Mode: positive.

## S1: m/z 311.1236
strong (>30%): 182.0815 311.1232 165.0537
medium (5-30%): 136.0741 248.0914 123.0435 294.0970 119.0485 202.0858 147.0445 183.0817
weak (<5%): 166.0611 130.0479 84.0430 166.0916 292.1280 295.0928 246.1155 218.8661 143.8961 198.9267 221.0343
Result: Neutral formula C14H18N2O6 ([M+H]+); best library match Glutamyltyrosine, SMILES NC(CCC(=O)NC(Cc1ccc(O)cc1)C(=O)O)C(=O)O. tR 1.5 min.

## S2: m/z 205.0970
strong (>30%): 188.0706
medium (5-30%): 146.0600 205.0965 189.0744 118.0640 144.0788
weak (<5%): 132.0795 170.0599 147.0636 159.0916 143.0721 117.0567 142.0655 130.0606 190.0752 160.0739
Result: The ion is C11H13N2O2+. Likely class: Indoles and derivatives. (p = 1.00). tR 1.6 min.

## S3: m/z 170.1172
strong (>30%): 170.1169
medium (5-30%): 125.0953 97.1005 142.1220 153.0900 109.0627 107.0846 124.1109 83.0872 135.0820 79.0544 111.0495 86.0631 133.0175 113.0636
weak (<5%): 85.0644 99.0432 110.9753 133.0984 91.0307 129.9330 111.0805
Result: The ion is C9H16NO2+. (p = 1.00). tR 2.3 min.

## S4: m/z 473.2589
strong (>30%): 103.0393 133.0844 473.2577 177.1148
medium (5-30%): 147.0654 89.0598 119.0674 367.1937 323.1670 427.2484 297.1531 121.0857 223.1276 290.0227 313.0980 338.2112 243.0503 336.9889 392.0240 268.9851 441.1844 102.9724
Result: The ion is C20H41O12+. (p = 0.95). tR 2.4 min.

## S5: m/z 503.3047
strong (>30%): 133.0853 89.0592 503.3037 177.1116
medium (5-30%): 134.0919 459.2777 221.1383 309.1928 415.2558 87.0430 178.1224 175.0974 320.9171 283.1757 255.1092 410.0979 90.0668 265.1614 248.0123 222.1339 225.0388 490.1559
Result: undecaethylene glycol, OCCOCCOCCOCCOCCOCCOCCOCCOCCOCCOCCO or a close isomer (C22H46O12, [M+H]+). Likely class: Organooxygen compounds. (p = 0.91). tR 2.5 min.
Ranked candidates for C22H46O12 [M+H]+: undecaethylene glycol, OCCOCCOCCOCCOCCOCCOCCOCCOCCOCCOCCO: 0.45 | other: 0.55

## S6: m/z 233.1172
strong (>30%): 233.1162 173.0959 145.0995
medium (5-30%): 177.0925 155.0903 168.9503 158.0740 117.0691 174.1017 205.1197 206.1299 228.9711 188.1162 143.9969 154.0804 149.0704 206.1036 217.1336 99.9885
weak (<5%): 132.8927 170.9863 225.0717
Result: The ion is C14H17O3+. (p = 0.99). tR 4.7 min.

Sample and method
Species: Homo sapiens
MS platform: maXis 4G
Preparation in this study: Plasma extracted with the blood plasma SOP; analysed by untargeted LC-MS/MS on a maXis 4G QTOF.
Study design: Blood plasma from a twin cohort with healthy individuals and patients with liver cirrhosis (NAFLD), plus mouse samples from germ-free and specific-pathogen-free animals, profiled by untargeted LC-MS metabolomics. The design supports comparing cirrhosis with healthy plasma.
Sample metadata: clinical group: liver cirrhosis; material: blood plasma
Study: Nobel twin study blood plasma
Tags: blood, serum, twins, NAFLD, Cirrhosis
MassIVE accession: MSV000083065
